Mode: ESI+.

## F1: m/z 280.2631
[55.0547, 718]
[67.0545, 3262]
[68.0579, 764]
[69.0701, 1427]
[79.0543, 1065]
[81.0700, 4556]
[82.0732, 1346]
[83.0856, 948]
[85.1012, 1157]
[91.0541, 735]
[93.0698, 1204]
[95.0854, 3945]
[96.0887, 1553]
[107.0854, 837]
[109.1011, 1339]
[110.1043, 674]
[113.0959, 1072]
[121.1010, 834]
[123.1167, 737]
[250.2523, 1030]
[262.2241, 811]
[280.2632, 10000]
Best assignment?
The ion is C18H34NO+. Confidence 0.95. Elutes at 5.7 min.
Fragment ions: 55.0547 C4H7+; 67.0545 C5H7+; 69.0701 C5H9+; 79.0543 C6H7+; 81.0700 C6H9+; 83.0856 C6H11+; 85.1012 C6H13+; 91.0541 C7H7+; 93.0698 C7H9+; 95.0854 C7H11+; 107.0854 C8H11+; 109.1011 C8H13+; 113.0959 C7H13O+; 123.1167 C9H15+; 250.2523 C17H32N+ (CH2O lost); 280.2632 C18H34NO+ precursor

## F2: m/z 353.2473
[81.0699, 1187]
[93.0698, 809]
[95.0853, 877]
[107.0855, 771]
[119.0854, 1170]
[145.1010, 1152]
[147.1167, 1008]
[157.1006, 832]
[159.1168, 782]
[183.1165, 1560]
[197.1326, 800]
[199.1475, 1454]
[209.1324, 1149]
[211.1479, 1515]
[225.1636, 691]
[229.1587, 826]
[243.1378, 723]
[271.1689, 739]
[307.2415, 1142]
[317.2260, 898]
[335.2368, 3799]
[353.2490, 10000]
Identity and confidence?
The ion is C24H33O2+. Confidence 1.00. Elutes at 5.5 min.
Fragment ions: 81.0699 C6H9+; 93.0698 C7H9+; 95.0853 C7H11+; 107.0855 C8H11+; 119.0854 C9H11+; 145.1010 C11H13+; 147.1167 C11H15+; 157.1006 C12H13+; 159.1168 C12H15+; 183.1165 C14H15+; 197.1326 C15H17+; 199.1475 C15H19+; 209.1324 C16H17+; 211.1479 C16H19+; 225.1636 C17H21+; 229.1587 C16H21O+; 243.1378 C16H19O2+; 271.1689 C18H23O2+ (C6H10 lost); 307.2415 C23H31+ (CH2O2 lost); 317.2260 C24H29+ (2 H2O lost); 335.2368 C24H31O+ (H2O lost); 353.2490 C24H33O2+ precursor

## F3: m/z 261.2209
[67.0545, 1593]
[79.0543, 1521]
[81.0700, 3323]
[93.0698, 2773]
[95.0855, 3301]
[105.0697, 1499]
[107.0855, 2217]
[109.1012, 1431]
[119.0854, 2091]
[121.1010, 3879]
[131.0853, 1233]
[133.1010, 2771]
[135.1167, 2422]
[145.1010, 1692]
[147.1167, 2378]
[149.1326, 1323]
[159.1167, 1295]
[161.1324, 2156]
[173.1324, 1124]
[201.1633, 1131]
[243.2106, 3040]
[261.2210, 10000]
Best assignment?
The ion is C18H29O+. Class: Fatty Acyls. Confidence 1.00. Elutes at 5.4 min.
Fragment ions: 67.0545 C5H7+; 79.0543 C6H7+; 81.0700 C6H9+; 93.0698 C7H9+; 95.0855 C7H11+; 105.0697 C8H9+; 107.0855 C8H11+; 109.1012 C8H13+; 119.0854 C9H11+; 131.0853 C10H11+; 133.1010 C10H13+; 135.1167 C10H15+; 145.1010 C11H13+; 147.1167 C11H15+; 149.1326 C11H17+; 159.1167 C12H15+; 161.1324 C12H17+; 173.1324 C13H17+ (C5H12O lost); 201.1633 C15H21+ (C3H8O lost); 243.2106 C18H27+ (H2O lost); 261.2210 C18H29O+ precursor

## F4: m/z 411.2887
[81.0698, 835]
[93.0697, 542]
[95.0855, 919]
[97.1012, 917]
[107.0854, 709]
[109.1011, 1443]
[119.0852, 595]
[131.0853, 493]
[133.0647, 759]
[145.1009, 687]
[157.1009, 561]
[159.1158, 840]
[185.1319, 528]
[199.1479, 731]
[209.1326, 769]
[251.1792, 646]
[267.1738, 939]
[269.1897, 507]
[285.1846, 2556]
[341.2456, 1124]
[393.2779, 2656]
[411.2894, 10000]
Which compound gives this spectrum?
The ion is C27H39O3+. Confidence 1.00. Elutes at 5.6 min.
Fragment ions: 81.0698 C6H9+; 93.0697 C7H9+; 95.0855 C7H11+; 97.1012 C7H13+; 107.0854 C8H11+; 109.1011 C8H13+; 119.0852 C9H11+; 131.0853 C10H11+; 133.0647 C9H9O+; 145.1009 C11H13+; 157.1009 C12H13+; 159.1158 C12H15+; 185.1319 C14H17+; 199.1479 C15H19+; 209.1326 C16H17+; 251.1792 C19H23+; 267.1738 C19H23O+; 269.1897 C19H25O+; 285.1846 C19H25O2+; 393.2779 C27H37O2+ (H2O lost); 411.2894 C27H39O3+ precursor

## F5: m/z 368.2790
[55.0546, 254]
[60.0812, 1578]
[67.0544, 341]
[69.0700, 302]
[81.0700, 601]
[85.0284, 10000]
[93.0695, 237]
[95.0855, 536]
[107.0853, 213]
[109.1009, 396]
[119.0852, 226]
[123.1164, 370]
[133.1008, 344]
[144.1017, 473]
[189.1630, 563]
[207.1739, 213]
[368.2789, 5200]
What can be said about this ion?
The ion is C21H38NO4+. Class: Fatty Acyls. Confidence 1.00. Elutes at 5.4 min.
Fragment ions: 60.0812 C3H10N+; 81.0700 C6H9+; 85.0284 C4H5O2+; 95.0855 C7H11+; 144.1017 C7H14NO2+; 189.1630 C14H21+; 368.2789 C21H38NO4+ precursor

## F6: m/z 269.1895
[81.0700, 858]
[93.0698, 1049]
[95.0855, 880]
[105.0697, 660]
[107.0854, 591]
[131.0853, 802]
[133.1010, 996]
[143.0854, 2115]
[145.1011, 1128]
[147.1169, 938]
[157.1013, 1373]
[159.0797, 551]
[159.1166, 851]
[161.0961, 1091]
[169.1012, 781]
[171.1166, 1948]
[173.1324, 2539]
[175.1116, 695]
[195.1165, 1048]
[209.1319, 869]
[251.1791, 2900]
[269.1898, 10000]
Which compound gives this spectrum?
The ion is C19H25O+. Confidence 1.00. Elutes at 5.5 min.
Fragment ions: 81.0700 C6H9+; 93.0698 C7H9+; 95.0855 C7H11+; 105.0697 C8H9+; 107.0854 C8H11+; 131.0853 C10H11+; 133.1010 C10H13+; 143.0854 C11H11+; 145.1011 C11H13+; 147.1169 C11H15+; 157.1013 C12H13+; 159.0797 C11H11O+; 159.1166 C12H15+; 161.0961 C11H13O+; 169.1012 C13H13+; 171.1166 C13H15+ (C6H10O lost); 173.1324 C13H17+ (C6H8O lost); 175.1116 C12H15O+ (C7H10 lost); 195.1165 C15H15+ (C4H10O lost); 209.1319 C16H17+ (C3H8O lost); 251.1791 C19H23+ (H2O lost); 269.1898 C19H25O+ precursor

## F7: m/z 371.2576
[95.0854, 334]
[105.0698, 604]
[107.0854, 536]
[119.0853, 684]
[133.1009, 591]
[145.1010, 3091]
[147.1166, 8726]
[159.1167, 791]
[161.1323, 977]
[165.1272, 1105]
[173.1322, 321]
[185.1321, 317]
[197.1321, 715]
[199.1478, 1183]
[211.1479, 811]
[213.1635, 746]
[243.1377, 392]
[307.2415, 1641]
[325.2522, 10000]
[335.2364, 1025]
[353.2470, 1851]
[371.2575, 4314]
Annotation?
The ion is C24H35O3+. Class: Steroids and steroid derivatives. Confidence 1.00. Elutes at 5.5 min.
Fragment ions: 105.0698 C8H9+; 107.0854 C8H11+; 119.0853 C9H11+; 133.1009 C10H13+; 145.1010 C11H13+; 147.1166 C11H15+; 159.1167 C12H15+; 161.1323 C12H17+; 165.1272 C11H17O+; 197.1321 C15H17+; 199.1478 C15H19+; 211.1479 C16H19+; 213.1635 C16H21+; 307.2415 C23H31+ (CH2O2 + H2O lost); 325.2522 C23H33O+ (CH2O2 lost); 335.2364 C24H31O+ (2 H2O lost); 353.2470 C24H33O2+ (H2O lost); 371.2575 C24H35O3+ precursor

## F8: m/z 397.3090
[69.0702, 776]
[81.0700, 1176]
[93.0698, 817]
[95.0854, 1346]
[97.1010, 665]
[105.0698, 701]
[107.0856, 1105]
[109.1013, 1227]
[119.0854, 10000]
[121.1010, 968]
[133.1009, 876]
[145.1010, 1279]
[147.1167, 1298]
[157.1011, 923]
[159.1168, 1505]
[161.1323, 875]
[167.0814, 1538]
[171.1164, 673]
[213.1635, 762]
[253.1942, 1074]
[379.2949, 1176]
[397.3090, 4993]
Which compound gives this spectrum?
The ion is C27H41O2+. Confidence 1.00. Elutes at 5.6 min.
Fragment ions: 69.0702 C5H9+; 81.0700 C6H9+; 93.0698 C7H9+; 95.0854 C7H11+; 97.1010 C7H13+; 105.0698 C8H9+; 107.0856 C8H11+; 109.1013 C8H13+; 119.0854 C9H11+; 133.1009 C10H13+; 145.1010 C11H13+; 147.1167 C11H15+; 157.1011 C12H13+; 159.1168 C12H15+; 161.1323 C12H17+; 171.1164 C13H15+; 213.1635 C16H21+; 253.1942 C19H25+; 397.3090 C27H41O2+ precursor

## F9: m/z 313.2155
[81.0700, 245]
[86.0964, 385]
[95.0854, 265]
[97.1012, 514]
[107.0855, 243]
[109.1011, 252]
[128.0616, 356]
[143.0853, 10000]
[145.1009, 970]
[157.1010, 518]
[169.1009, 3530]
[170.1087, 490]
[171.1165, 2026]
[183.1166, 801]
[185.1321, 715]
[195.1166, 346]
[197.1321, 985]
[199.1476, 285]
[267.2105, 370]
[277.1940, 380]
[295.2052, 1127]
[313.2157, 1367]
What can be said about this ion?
The ion is C21H29O2+. Confidence 0.99. Elutes at 5.5 min.
Fragment ions: 97.1012 C7H13+; 143.0853 C11H11+; 145.1009 C11H13+; 157.1010 C12H13+; 169.1009 C13H13+; 171.1165 C13H15+; 183.1166 C14H15+; 185.1321 C14H17+; 197.1321 C15H17+; 295.2052 C21H27O+ (H2O lost); 313.2157 C21H29O2+ precursor

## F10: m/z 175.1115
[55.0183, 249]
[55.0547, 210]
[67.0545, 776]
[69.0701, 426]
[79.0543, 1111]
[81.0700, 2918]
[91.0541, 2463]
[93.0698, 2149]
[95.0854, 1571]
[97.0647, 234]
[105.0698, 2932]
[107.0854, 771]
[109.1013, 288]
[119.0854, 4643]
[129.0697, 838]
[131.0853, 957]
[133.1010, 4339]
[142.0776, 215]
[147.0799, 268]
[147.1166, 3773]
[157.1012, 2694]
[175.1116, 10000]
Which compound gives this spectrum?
The ion is C12H15O+. May be an in-source fragment. Confidence 1.00. Elutes at 5.4 min.
Fragment ions: 55.0183 C3H3O+; 55.0547 C4H7+; 67.0545 C5H7+; 69.0701 C5H9+; 79.0543 C6H7+ (C6H8O lost); 81.0700 C6H9+ (C6H6O lost); 91.0541 C7H7+ (C5H8O lost); 93.0698 C7H9+ (C5H6O lost); 95.0854 C7H11+ (C5H4O lost); 97.0647 C6H9O+ (C6H6 lost); 105.0698 C8H9+ (C4H6O lost); 107.0854 C8H11+ (C4H4O lost); 109.1013 C8H13+ (C4H2O lost); 119.0854 C9H11+ (C3H4O lost); 129.0697 C10H9+ (C2H6O lost); 131.0853 C10H11+ (C2H4O lost); 133.1010 C10H13+ (C2H2O lost); 147.0799 C10H11O+ (C2H4 lost); 147.1166 C11H15+ (CO lost); 157.1012 C12H13+ (H2O lost); 175.1116 C12H15O+ precursor

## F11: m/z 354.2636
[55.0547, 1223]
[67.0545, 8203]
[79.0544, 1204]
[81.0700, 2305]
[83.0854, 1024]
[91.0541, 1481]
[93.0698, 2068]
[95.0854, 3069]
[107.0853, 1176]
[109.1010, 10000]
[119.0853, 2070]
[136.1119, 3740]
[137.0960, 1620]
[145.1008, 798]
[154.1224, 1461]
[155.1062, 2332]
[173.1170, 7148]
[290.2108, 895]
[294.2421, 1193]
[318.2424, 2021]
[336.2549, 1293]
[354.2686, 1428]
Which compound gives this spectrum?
The ion is C20H36NO4+. Confidence 1.00. Elutes at 5.6 min.
Fragment ions: 55.0547 C4H7+; 67.0545 C5H7+; 79.0544 C6H7+; 81.0700 C6H9+; 83.0854 C6H11+; 91.0541 C7H7+; 93.0698 C7H9+; 95.0854 C7H11+; 107.0853 C8H11+; 109.1010 C8H13+; 119.0853 C9H11+; 136.1119 C9H14N+; 137.0960 C9H13O+; 145.1008 C11H13+; 154.1224 C9H16NO+; 155.1062 C9H15O2+; 173.1170 C9H17O3+; 290.2108 C18H28NO2+ (C2H8O2 lost); 294.2421 C18H32NO2+ (C2H4O2 lost); 318.2424 C20H32NO2+ (2 H2O lost)

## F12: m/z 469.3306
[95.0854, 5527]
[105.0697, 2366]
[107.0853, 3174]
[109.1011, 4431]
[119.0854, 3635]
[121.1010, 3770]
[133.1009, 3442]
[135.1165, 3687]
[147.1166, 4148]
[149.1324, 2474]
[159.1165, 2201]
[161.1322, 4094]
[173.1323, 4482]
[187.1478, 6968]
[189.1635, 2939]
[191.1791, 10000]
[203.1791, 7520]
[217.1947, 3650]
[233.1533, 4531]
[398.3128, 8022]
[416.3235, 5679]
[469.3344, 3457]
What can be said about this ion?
The ion is C30H45O4+. Confidence 1.00. Elutes at 5.4 min.
Fragment ions: 95.0854 C7H11+; 105.0697 C8H9+; 107.0853 C8H11+; 109.1011 C8H13+; 119.0854 C9H11+; 133.1009 C10H13+; 135.1165 C10H15+; 147.1166 C11H15+; 149.1324 C11H17+; 159.1165 C12H15+; 161.1322 C12H17+; 173.1323 C13H17+; 187.1478 C14H19+; 189.1635 C14H21+; 191.1791 C14H23+; 203.1791 C15H23+; 217.1947 C16H25+; 233.1533 C15H21O2+; 469.3344 C30H45O4+ precursor

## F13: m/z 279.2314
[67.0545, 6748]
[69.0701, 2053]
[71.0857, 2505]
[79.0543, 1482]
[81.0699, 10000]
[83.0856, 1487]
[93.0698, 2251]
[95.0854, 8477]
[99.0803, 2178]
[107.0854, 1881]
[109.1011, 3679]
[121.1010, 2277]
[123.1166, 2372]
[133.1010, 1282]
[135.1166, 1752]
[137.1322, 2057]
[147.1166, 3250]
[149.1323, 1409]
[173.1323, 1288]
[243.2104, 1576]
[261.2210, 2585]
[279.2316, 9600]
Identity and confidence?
The ion is C18H31O2+. Confidence 1.00. Elutes at 5.5 min.
Fragment ions: 67.0545 C5H7+; 69.0701 C5H9+; 71.0857 C5H11+; 79.0543 C6H7+; 81.0699 C6H9+; 83.0856 C6H11+; 93.0698 C7H9+; 95.0854 C7H11+; 99.0803 C6H11O+; 107.0854 C8H11+; 109.1011 C8H13+; 123.1166 C9H15+; 133.1010 C10H13+; 135.1166 C10H15+; 137.1322 C10H17+; 147.1166 C11H15+; 149.1323 C11H17+; 243.2104 C18H27+ (2 H2O lost); 261.2210 C18H29O+ (H2O lost); 279.2316 C18H31O2+ precursor

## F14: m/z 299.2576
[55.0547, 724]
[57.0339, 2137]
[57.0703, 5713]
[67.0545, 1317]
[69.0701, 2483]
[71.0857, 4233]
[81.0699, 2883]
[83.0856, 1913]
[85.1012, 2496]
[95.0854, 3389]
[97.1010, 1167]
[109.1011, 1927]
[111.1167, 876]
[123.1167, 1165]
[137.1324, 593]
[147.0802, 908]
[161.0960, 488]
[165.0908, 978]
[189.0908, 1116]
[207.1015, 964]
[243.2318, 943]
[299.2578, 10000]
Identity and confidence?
The ion is C18H35O3+. Confidence 1.00. Elutes at 5.6 min.
Fragment ions: 55.0547 C4H7+; 57.0339 C3H5O+; 57.0703 C4H9+; 67.0545 C5H7+; 69.0701 C5H9+; 71.0857 C5H11+; 81.0699 C6H9+; 83.0856 C6H11+; 85.1012 C6H13+; 95.0854 C7H11+; 97.1010 C7H13+; 109.1011 C8H13+; 111.1167 C8H15+; 123.1167 C9H15+; 137.1324 C10H17+; 243.2318 C15H31O2+ (C3H4O lost); 299.2578 C18H35O3+ precursor

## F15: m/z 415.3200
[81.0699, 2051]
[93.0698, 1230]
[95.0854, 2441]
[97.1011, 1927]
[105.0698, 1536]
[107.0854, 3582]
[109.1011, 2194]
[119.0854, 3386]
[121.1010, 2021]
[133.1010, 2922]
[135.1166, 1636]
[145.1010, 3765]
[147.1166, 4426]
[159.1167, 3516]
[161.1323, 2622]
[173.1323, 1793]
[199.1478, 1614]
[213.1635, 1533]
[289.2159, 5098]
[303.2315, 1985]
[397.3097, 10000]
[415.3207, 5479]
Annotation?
The ion is C27H43O3+. Confidence 1.00. Elutes at 5.4 min.
Fragment ions: 81.0699 C6H9+; 93.0698 C7H9+; 95.0854 C7H11+; 97.1011 C7H13+; 105.0698 C8H9+; 107.0854 C8H11+; 109.1011 C8H13+; 119.0854 C9H11+; 133.1010 C10H13+; 135.1166 C10H15+; 145.1010 C11H13+; 147.1166 C11H15+; 159.1167 C12H15+; 161.1323 C12H17+; 173.1323 C13H17+; 199.1478 C15H19+; 213.1635 C16H21+; 289.2159 C19H29O2+; 303.2315 C20H31O2+; 397.3097 C27H41O2+ (H2O lost); 415.3207 C27H43O3+ precursor

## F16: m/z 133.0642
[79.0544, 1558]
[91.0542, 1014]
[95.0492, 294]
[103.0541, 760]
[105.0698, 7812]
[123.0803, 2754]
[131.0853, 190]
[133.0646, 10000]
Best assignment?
The ion is C9H9O+. Confidence 1.00. Elutes at 5.6 min.
Fragment ions: 79.0544 C6H7+ (C3H2O lost); 91.0542 C7H7+ (C2H2O lost); 103.0541 C8H7+ (CH2O lost); 105.0698 C8H9+ (CO lost); 133.0646 C9H9O+ precursor

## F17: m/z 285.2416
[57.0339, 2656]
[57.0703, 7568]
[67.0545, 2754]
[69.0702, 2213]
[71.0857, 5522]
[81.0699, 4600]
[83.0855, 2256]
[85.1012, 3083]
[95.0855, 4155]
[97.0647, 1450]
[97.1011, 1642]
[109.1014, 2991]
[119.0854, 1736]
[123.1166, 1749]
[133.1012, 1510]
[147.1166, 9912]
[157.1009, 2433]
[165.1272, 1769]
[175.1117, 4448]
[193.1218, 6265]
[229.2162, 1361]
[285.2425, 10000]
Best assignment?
The ion is C17H33O3+. Confidence 1.00. Elutes at 5.4 min.
Fragment ions: 57.0339 C3H5O+; 57.0703 C4H9+; 67.0545 C5H7+; 69.0702 C5H9+; 71.0857 C5H11+; 81.0699 C6H9+; 83.0855 C6H11+; 85.1012 C6H13+; 95.0855 C7H11+; 97.0647 C6H9O+; 97.1011 C7H13+; 109.1014 C8H13+; 119.0854 C9H11+; 123.1166 C9H15+; 133.1012 C10H13+; 147.1166 C11H15+; 229.2162 C14H29O2+ (C3H4O lost); 285.2425 C17H33O3+ precursor

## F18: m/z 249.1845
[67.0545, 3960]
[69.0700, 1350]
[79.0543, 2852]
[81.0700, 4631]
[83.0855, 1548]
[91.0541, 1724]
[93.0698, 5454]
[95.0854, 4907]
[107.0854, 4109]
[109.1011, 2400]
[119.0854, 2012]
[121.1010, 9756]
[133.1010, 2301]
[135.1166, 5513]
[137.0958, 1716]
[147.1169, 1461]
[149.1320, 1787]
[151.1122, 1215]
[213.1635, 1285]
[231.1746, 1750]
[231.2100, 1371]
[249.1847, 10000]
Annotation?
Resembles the [M+H-H2O]+ spectrum of FA 18:3;O (m/z 277.2162); the precursor differs by -C2H4. That gives C16H25O2+. The formula is firmer than the structure. Elutes at 5.5 min.
Fragment ions: 67.0545 C5H7+; 69.0700 C5H9+; 79.0543 C6H7+; 81.0700 C6H9+; 83.0855 C6H11+; 91.0541 C7H7+; 93.0698 C7H9+; 95.0854 C7H11+; 107.0854 C8H11+; 109.1011 C8H13+; 119.0854 C9H11+; 133.1010 C10H13+; 135.1166 C10H15+; 137.0958 C9H13O+; 147.1169 C11H15+; 149.1320 C11H17+; 213.1635 C16H21+ (2 H2O lost); 231.1746 C16H23O+ (H2O lost); 249.1847 C16H25O2+ precursor

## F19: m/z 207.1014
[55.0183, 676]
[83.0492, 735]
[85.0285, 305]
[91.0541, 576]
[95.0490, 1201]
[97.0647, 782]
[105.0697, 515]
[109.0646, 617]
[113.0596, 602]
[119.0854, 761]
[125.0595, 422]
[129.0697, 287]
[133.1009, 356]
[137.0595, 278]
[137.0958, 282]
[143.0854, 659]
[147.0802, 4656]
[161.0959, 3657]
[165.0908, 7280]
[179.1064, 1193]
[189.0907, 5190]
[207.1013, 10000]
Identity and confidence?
The ion is C12H15O3+. Confidence 1.00. Elutes at 5.5 min.
Fragment ions: 55.0183 C3H3O+; 83.0492 C5H7O+; 85.0285 C4H5O2+; 91.0541 C7H7+; 95.0490 C6H7O+; 97.0647 C6H9O+; 105.0697 C8H9+; 109.0646 C7H9O+ (C5H6O2 lost); 113.0596 C6H9O2+ (C6H6O lost); 119.0854 C9H11+ (C3H4O3 lost); 125.0595 C7H9O2+ (C5H6O lost); 133.1009 C10H13+ (C2H2O3 lost); 143.0854 C11H11+ (CH2O2 + H2O lost); 147.0802 C10H11O+ (C2H4O2 lost); 161.0959 C11H13O+ (CH2O2 lost); 165.0908 C10H13O2+ (C2H2O lost); 179.1064 C11H15O2+ (CO lost); 189.0907 C12H13O2+ (H2O lost); 207.1013 C12H15O3+ precursor

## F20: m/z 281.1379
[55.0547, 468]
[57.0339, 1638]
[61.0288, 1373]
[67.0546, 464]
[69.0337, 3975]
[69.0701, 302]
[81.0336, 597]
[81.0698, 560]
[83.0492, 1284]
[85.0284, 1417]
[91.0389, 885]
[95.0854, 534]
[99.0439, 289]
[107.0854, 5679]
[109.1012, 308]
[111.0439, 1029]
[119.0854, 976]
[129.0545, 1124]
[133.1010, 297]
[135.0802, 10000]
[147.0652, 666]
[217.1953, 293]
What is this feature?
The ion is C15H21O5+. Confidence 1.00. Elutes at 5.6 min.
Possible structures for C15H22O6 [M+H-H2O]+ (probability): Cc1ccc(C2OC(CO)C(O)C(C(O)CO)O2)cc1C (27%); Cc1ccc(C2OCC(O)C(C(O)C(O)CO)O2)cc1C (9%); Cc1ccc(C2OCC(O)C(C(O)C(O)CO)O2)c(C)c1 (7%); something else (57%)
Fragment ions: 55.0547 C4H7+; 57.0339 C3H5O+; 61.0288 C2H5O2+; 67.0546 C5H7+; 69.0337 C4H5O+; 81.0336 C5H5O+; 81.0698 C6H9+; 83.0492 C5H7O+; 85.0284 C4H5O2+; 91.0389 C3H7O3+; 95.0854 C7H11+; 107.0854 C8H11+; 111.0439 C6H7O2+; 119.0854 C9H11+; 129.0545 C6H9O3+; 135.0802 C9H11O+; 147.0652 C6H11O4+

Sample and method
Source given for the study: environmental samples
MS platform: Q Exactive
Study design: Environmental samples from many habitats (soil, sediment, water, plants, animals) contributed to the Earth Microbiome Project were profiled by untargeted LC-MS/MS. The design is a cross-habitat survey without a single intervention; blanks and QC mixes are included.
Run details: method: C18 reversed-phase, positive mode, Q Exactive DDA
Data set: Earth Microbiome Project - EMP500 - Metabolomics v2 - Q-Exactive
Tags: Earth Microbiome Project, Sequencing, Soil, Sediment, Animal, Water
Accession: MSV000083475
